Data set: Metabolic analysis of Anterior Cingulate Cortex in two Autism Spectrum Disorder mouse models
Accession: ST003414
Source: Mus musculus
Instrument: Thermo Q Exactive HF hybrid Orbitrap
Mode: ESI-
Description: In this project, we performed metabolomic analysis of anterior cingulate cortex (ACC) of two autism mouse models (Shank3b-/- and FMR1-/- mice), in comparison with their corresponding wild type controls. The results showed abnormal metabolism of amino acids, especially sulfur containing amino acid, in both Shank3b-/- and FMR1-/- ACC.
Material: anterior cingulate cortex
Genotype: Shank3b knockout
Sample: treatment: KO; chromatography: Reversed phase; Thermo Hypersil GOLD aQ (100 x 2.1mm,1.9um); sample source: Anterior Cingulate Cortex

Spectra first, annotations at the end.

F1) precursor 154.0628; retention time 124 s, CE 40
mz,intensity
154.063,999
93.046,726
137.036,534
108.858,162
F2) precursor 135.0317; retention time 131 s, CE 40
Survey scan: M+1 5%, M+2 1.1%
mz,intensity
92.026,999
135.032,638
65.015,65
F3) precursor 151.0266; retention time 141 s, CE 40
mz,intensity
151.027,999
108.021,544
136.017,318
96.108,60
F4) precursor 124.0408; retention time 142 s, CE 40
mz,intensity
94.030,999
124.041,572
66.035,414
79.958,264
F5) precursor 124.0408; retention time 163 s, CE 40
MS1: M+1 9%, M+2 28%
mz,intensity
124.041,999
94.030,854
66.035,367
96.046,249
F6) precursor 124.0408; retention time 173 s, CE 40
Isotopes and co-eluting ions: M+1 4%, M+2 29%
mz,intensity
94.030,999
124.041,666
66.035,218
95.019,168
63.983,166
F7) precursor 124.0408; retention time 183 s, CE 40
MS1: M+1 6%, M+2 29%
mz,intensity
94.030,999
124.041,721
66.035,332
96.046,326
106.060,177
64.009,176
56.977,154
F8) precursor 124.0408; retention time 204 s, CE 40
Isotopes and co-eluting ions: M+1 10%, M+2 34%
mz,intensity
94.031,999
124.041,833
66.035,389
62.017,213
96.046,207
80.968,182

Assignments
F1 (154.0628): Ion formula C6H8N3O2-; adduct and structure open.
Peaks:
- 93.046: C5H5N2- (loss of CH3NO2)
- 137.036: C6H5N2O2- (loss of NH3)
- 154.063: C6H8N3O2- (precursor)
F2 (135.0317): Ion formula C5H3N4O-; adduct and structure open. Class: Imidazopyrimidines. (p = 1.00).
Peaks:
- 65.015: C3HN2- (loss of C2H2N2O)
- 92.026: C4H2N3- (loss of HNCO)
- 135.032: C5H3N4O- (precursor)
F3 (151.0266): C5H3N4O2-; most likely C5H4N4O2 as [M-H]-. No structure assigned. (p = 0.98).
Peaks:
- 108.021: C4H2N3O- (loss of HNCO)
- 151.027: C5H3N4O2- (precursor)
Structure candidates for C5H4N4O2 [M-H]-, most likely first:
- Oxypurinol, O=c1nc2[nH][nH]cc-2c(=O)[nH]1, p=0.44
- something else, p=0.56
F4 (124.0408): C6H6NO2-; most likely C6H7NO2 as [M-H]-. No structure assigned. (p = 0.92).
Peaks:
- 66.035: C4H4N- (loss of C2H2O2)
- 94.030: C5H4NO- (loss of CH2O)
- 124.041: C6H6NO2- (precursor)
F5 (124.0408): C6H6NO2-; most likely C6H7NO2 as [M-H]-. No structure assigned.
Peaks:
- 66.035: C4H4N- (loss of C2H2O2)
- 94.030: C5H4NO- (loss of CH2O)
- 96.046: C5H6NO- (loss of CO)
- 124.041: C6H6NO2- (precursor)
Structure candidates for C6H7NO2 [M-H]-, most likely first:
- 5-(hydroxymethyl)-1H-pyrrole-2-carbaldehyde, O=Cc1ccc(CO)[nH]1, p=0.24
- 4-(hydroxymethyl)-1H-pyrrole-2-carbaldehyde, O=Cc1cc(CO)c[nH]1, p=0.13
- 3-(hydroxymethyl)-1H-pyrrole-2-carbaldehyde, O=Cc1[nH]ccc1CO, p=0.09
- something else, p=0.54
F6 (124.0408): C6H6NO2-; most likely C6H7NO2 as [M-H]-. No structure assigned.
Peaks:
- 66.035: C4H4N- (loss of C2H2O2)
- 94.030: C5H4NO- (loss of CH2O)
- 124.041: C6H6NO2- (precursor)
F7 (124.0408): C6H6NO2-; most likely C6H7NO2 as [M-H]-. No structure assigned.
Peaks:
- 66.035: C4H4N- (loss of C2H2O2)
- 94.030: C5H4NO- (loss of CH2O)
- 96.046: C5H6NO- (loss of CO)
- 124.041: C6H6NO2- (precursor)
Structure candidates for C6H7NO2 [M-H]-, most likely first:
- 5-(hydroxymethyl)-1H-pyrrole-2-carbaldehyde, O=Cc1ccc(CO)[nH]1, p=0.24
- 4-(hydroxymethyl)-1H-pyrrole-2-carbaldehyde, O=Cc1cc(CO)c[nH]1, p=0.13
- 3-(hydroxymethyl)-1H-pyrrole-2-carbaldehyde, O=Cc1[nH]ccc1CO, p=0.09
- something else, p=0.54
F8 (124.0408): C6H6NO2-; most likely C6H7NO2 as [M-H]-. No structure assigned. Class: Organooxygen compounds.
Peaks:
- 66.035: C4H4N- (loss of C2H2O2)
- 94.031: C5H4NO- (loss of CH2O)
- 96.046: C5H6NO- (loss of CO)
- 124.041: C6H6NO2- (precursor)
Structure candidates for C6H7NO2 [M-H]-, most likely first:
- 5-(hydroxymethyl)-1H-pyrrole-2-carbaldehyde, O=Cc1ccc(CO)[nH]1, p=0.24
- 4-(hydroxymethyl)-1H-pyrrole-2-carbaldehyde, O=Cc1cc(CO)c[nH]1, p=0.13
- 3-(hydroxymethyl)-1H-pyrrole-2-carbaldehyde, O=Cc1[nH]ccc1CO, p=0.09
- something else, p=0.54
